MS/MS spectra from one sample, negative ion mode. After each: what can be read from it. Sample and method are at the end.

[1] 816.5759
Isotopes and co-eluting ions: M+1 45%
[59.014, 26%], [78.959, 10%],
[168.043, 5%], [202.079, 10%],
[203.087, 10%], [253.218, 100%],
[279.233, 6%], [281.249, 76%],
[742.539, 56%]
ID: Level 3: PC 16:1_18:1 | C42H80NO8P | [M+CH3COO]-. Double-bond positions are not determined. Eluted at 0.5 min. Collision energy 40.
Assigned peaks: 59.014: C2H3O2-; 78.959: O3P-; 168.043: C4H11NO4P-; 253.218: C16H29O2-; 279.233: C18H31O2-; 281.249: C18H33O2-; 742.539: C41H77NO8P- (C3H6O2 lost)

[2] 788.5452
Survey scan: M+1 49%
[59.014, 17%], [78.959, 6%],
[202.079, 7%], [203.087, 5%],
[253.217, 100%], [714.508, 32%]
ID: [M+CH3COO]- of PC 16:1_16:1, C40H76NO8P (rule-based lipid annotation). Eluted at 0.5 min. Collision energy 40.
Assigned peaks: 59.014: C2H3O2-; 78.959: O3P-; 253.217: C16H29O2-; 714.508: C39H73NO8P- (C3H6O2 lost)

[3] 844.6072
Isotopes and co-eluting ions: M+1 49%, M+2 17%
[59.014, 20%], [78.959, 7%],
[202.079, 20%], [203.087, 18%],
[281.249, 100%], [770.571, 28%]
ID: Fragments are those of a phosphatidylcholine. Mass fits PC 18:1_18:1, C44H84NO8P, as [M+CH3COO]-. Eluted at 0.5 min. Collision energy 40.
Assigned peaks: 59.014: C2H3O2-; 78.959: O3P-; 281.249: C18H33O2-; 770.571: C43H81NO8P- (C3H6O2 lost)

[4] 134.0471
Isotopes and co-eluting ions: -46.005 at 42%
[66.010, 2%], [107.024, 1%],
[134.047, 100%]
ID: Composition C5H4N5-; not identified further. Eluted at 0.5 min. Collision energy 10.

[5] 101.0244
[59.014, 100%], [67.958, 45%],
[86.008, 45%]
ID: Composition C4H5O3-; not identified further. Eluted at 0.6 min. Collision energy 40.
Assigned peaks: 59.014: C2H3O2- (C2H2O lost)

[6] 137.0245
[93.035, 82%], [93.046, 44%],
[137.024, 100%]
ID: C7H5O3-; most likely C7H6O3 as [M-H]-. No structure assigned. Eluted at 0.6 min. Collision energy 20.
Assigned peaks: 93.035: C6H5O- (CO2 lost); 137.024: precursor
Possible structures for C7H6O3 [M-H]- (probability): Salicylic acid, O=C(O)c1ccccc1O 0.30; 4-Hydroxybenzoic acid, O=C(O)c1ccc(O)cc1 0.13; 3-hydroxybenzoic acid, O=C(O)c1cccc(O)c1 0.13; other 0.44

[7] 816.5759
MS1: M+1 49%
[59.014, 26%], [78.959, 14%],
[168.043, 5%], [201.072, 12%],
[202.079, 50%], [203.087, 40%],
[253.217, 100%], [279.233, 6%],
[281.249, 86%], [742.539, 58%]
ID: Lipid: PC 16:1_18:1 (C42H80NO8P, [M+CH3COO]-). Eluted at 0.6 min. Collision energy 40.
Assigned peaks: 59.014: C2H3O2-; 78.959: O3P-; 168.043: C4H11NO4P-; 253.217: C16H29O2-; 279.233: C18H31O2-; 281.249: C18H33O2-; 742.539: C41H77NO8P- (C3H6O2 lost)

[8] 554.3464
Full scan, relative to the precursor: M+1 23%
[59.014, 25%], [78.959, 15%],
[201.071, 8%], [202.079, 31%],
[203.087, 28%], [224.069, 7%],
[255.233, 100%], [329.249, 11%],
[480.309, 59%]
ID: Composition C26H53NO9P-; not identified further. Likely class: Glycerophospholipids. Eluted at 0.6 min. Collision energy 40.
Assigned peaks: 59.014: C2H3O2-; 78.959: O3P-; 224.069: C7H15NO5P-; 255.233: C16H31O2-; 480.309: C23H47NO7P- (C3H6O2 lost)

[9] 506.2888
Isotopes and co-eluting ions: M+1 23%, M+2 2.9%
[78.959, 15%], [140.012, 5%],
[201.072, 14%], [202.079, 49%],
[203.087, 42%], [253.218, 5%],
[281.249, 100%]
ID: C24H45NO8P-; most likely C24H46NO8P as [M-H]-. No structure assigned. Likely class: Glycerophospholipids. Eluted at 0.7 min. Collision energy 40.
Assigned peaks: 78.959: O3P-; 140.012: C2H7NO4P-; 253.218: C16H29O2-; 281.249: C18H33O2-
Possible structures for C24H46NO8P [M-H]- (probability): CCCCCCCCC=CCCCCCCCC(=O)OCC(COP(=O)(O)OCCN)OC=O (in silico) 0.09; CCCCCCCCC=CCCCCCCCC(=O)OC(COC=O)COP(=O)(O)OCCN (in silico) 0.08; other 0.83

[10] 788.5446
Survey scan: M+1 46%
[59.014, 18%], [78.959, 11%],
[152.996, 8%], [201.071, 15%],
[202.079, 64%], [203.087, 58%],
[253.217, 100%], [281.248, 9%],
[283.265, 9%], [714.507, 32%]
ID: Lipid: PC 16:1_16:1 (C40H76NO8P, [M+CH3COO]-). Eluted at 0.7 min. Collision energy 40.
Assigned peaks: 59.014: C2H3O2-; 78.959: O3P-; 152.996: C3H6O5P-; 253.217: C16H29O2-; 281.248: C18H33O2-; 283.265: C18H35O2-; 714.507: C39H73NO8P- (C3H6O2 lost)

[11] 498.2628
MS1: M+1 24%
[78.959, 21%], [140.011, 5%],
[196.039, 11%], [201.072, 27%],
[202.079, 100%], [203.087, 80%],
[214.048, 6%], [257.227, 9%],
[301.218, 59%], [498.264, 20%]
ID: Fragments are those of a lysophosphatidylethanolamine. Mass fits LPE 20:5, C25H42NO7P, as [M-H]-. Double-bond position and branching are not determined. Eluted at 0.7 min. Collision energy 40.
Assigned peaks: 78.959: O3P-; 140.011: C2H7NO4P-; 196.039: C5H11NO5P-; 214.048: C5H13NO6P-; 257.227: C19H29-; 301.218: C20H29O2- (C5H12NO5P lost); 498.264: precursor

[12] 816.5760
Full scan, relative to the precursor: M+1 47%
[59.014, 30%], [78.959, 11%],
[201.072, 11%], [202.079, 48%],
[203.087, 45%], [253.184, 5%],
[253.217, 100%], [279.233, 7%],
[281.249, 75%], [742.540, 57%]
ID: Fragments are those of a phosphatidylcholine. Mass fits PC 16:1_18:1, C42H80NO8P, as [M+CH3COO]-. Eluted at 0.7 min. Collision energy 40.
Assigned peaks: 59.014: C2H3O2-; 78.959: O3P-; 253.217: C16H29O2-; 279.233: C18H31O2-; 281.249: C18H33O2-; 742.540: C41H77NO8P- (C3H6O2 lost)

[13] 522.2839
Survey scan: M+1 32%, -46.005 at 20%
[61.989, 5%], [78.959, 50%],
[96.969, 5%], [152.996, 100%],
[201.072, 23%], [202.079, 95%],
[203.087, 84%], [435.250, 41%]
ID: Composition C24H45NO9P-; not identified further. Likely class: Glycerophospholipids. Eluted at 0.7 min. Collision energy 40.
Assigned peaks: 78.959: O3P-; 96.969: H2O4P-; 152.996: C3H6O5P-

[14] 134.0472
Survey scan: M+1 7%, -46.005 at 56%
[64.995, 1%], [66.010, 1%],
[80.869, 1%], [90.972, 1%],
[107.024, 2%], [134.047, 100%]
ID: Composition C5H4N5-; not identified further. Eluted at 0.7 min. Collision energy 10.

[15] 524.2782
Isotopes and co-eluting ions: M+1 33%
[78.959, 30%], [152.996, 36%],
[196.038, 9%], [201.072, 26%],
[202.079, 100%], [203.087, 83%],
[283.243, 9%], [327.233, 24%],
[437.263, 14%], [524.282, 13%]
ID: Fragments are those of a lysophosphatidylethanolamine. Mass fits LPE 22:6, C27H44NO7P, as [M-H]-. Eluted at 0.7 min. Collision energy 40.
Assigned peaks: 78.959: O3P-; 152.996: C3H6O5P-; 196.038: C5H11NO5P-; 283.243: C21H31-; 327.233: C22H31O2- (C5H12NO5P lost); 524.282: precursor

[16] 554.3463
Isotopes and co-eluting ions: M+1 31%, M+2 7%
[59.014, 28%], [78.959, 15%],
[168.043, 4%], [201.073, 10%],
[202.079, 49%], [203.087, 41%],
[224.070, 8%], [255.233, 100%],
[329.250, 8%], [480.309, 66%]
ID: Composition C26H53NO9P-; not identified further. Eluted at 0.7 min. Collision energy 40.
Assigned peaks: 59.014: C2H3O2-; 78.959: O3P-; 168.043: C4H11NO4P-; 224.070: C7H15NO5P-; 255.233: C16H31O2-; 480.309: C23H47NO7P- (C3H6O2 lost)

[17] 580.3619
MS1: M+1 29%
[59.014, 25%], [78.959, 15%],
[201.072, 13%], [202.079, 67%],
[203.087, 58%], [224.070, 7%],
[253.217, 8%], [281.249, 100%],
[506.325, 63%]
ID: Composition C28H55NO9P-; not identified further. Eluted at 0.7 min. Collision energy 40.
Assigned peaks: 59.014: C2H3O2-; 78.959: O3P-; 224.070: C7H15NO5P-; 253.217: C16H29O2-; 281.249: C18H33O2-; 506.325: C25H49NO7P- (C3H6O2 lost)

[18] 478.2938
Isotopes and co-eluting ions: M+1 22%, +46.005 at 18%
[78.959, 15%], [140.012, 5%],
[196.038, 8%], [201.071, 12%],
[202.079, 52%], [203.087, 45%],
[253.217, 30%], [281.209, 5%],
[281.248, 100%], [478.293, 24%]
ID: lysophosphatidylethanolamine; LPE 18:1; C23H46NO7P; [M-H]-. Eluted at 0.8 min. Collision energy 40.
Assigned peaks: 78.959: O3P-; 140.012: C2H7NO4P-; 196.038: C5H11NO5P-; 253.217: C16H29O2-; 281.248: C18H33O2- (C5H12NO5P lost); 478.293: precursor

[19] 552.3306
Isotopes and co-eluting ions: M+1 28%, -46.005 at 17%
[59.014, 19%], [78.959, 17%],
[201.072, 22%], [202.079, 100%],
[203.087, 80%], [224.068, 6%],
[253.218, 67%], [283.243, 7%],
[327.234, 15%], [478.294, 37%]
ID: Ion formula probably C26H51NO9P-. Eluted at 0.8 min. Collision energy 40.
Assigned peaks: 59.014: C2H3O2-; 78.959: O3P-; 253.218: C16H29O2-; 283.243: C21H31-; 478.294: C23H45NO7P- (C3H6O2 lost)

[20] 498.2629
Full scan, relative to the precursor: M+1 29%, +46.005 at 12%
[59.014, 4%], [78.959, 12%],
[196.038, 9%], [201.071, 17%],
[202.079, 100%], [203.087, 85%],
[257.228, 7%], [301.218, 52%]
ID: LPE 20:5, C25H42NO7P, [M-H]-; lysophosphatidylethanolamine by its class-specific fragments. Eluted at 0.8 min. Collision energy 40.
Assigned peaks: 59.014: C2H3O2-; 78.959: O3P-; 196.038: C5H11NO5P-; 257.228: C19H29-; 301.218: C20H29O2- (C5H12NO5P lost)

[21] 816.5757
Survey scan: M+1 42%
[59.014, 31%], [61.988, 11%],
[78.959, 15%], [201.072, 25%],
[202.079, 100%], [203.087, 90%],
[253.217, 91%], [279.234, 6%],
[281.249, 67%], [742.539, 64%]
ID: PC 16:1_18:1, C42H80NO8P, [M+CH3COO]-; phosphatidylcholine by its class-specific fragments. Eluted at 0.8 min. Collision energy 40.
Assigned peaks: 59.014: C2H3O2-; 78.959: O3P-; 253.217: C16H29O2-; 279.234: C18H31O2-; 281.249: C18H33O2-; 742.539: C41H77NO8P- (C3H6O2 lost)

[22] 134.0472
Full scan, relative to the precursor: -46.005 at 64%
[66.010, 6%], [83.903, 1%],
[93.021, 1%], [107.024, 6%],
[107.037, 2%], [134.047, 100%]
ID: Composition C5H4N5-; not identified further. Eluted at 0.8 min. Collision energy 10.
Assigned peaks: 107.037: C4H3N4- (HCN lost); 134.047: precursor

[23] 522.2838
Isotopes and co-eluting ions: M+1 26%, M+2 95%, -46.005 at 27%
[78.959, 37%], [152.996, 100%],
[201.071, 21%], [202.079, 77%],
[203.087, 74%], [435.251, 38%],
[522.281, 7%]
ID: Composition C24H45NO9P-; not identified further. Eluted at 0.8 min. Collision energy 40.
Assigned peaks: 78.959: O3P-; 152.996: C3H6O5P-; 435.251: C21H40O7P- (C3H5NO2 lost); 522.281: precursor

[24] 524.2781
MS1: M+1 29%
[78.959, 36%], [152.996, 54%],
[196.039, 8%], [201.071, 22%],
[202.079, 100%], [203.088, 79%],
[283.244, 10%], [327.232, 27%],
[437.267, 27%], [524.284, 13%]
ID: Level 3: LPE 22:6 | C27H44NO7P | [M-H]-. Eluted at 0.8 min. Collision energy 40.
Assigned peaks: 78.959: O3P-; 152.996: C3H6O5P-; 283.244: C21H31-; 327.232: C22H31O2- (C5H12NO5P lost); 524.284: precursor

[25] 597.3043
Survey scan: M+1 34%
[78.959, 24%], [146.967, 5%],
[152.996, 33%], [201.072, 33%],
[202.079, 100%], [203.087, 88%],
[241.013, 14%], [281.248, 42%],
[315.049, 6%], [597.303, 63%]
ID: Level 3: LPI 18:1 | C27H51O12P | [M-H]-. Eluted at 0.8 min. Collision energy 40.
Assigned peaks: 78.959: O3P-; 152.996: C3H6O5P-; 241.013: C6H10O8P-; 281.248: C18H33O2-; 315.049: C9H16O10P-; 597.303: precursor

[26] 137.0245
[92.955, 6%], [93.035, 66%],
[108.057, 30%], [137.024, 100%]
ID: C7H5O3-; most likely C7H6O3 as [M-H]-. No structure assigned. Eluted at 0.8 min. Collision energy 20.
Assigned peaks: 93.035: C6H5O- (CO2 lost); 137.024: precursor
Possible structures for C7H6O3 [M-H]- (probability): Salicylic acid, O=C(O)c1ccccc1O 0.36; 4-Hydroxybenzoic acid, O=C(O)c1ccc(O)cc1 0.03; other 0.61

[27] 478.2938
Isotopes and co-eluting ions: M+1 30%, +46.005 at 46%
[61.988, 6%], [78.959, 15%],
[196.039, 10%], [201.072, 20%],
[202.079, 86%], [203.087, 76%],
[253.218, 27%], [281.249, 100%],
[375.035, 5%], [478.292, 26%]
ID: Level 3: LPE 18:1 | C23H46NO7P | [M-H]-. Eluted at 0.9 min. Collision energy 40.
Assigned peaks: 78.959: O3P-; 196.039: C5H11NO5P-; 253.218: C16H29O2-; 281.249: C18H33O2- (C5H12NO5P lost); 478.292: precursor

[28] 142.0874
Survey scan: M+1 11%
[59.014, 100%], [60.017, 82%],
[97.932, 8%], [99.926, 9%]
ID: C7H12NO2-; most likely C7H13NO2 as [M-H]-. No structure assigned. Eluted at 0.9 min. Collision energy 40.
Assigned peaks: 59.014: C2H3O2- (C5H9N lost)

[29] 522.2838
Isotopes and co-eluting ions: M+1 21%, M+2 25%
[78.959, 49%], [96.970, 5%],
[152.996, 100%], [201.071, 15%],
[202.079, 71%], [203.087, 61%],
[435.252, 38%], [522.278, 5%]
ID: Lipid LPS 18:1 (C24H46NO9P, [M-H]-); chains and positions are not fixed. Eluted at 0.9 min. Collision energy 40.
Assigned peaks: 78.959: O3P-; 96.970: H2O4P-; 152.996: C3H6O5P-; 435.252: C21H40O7P- (C3H5NO2 lost); 522.278: precursor

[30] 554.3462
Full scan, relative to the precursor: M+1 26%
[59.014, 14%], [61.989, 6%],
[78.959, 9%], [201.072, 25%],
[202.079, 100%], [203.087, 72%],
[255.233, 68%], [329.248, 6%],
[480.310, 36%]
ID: Composition C26H53NO9P-; not identified further. Likely class: Glycerophospholipids. Eluted at 0.9 min. Collision energy 40.
Assigned peaks: 59.014: C2H3O2-; 78.959: O3P-; 255.233: C16H31O2-; 480.310: C23H47NO7P- (C3H6O2 lost)

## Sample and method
Instrument: Thermo Orbitrap Exploris 120
Run type: pooled QC
Sample metadata: chromatography: HILIC; Atlantis Premier BEH Z-HILIC Column (2.1 × 100 mm, 1.7 μm); material: Tumor cells
Dataset: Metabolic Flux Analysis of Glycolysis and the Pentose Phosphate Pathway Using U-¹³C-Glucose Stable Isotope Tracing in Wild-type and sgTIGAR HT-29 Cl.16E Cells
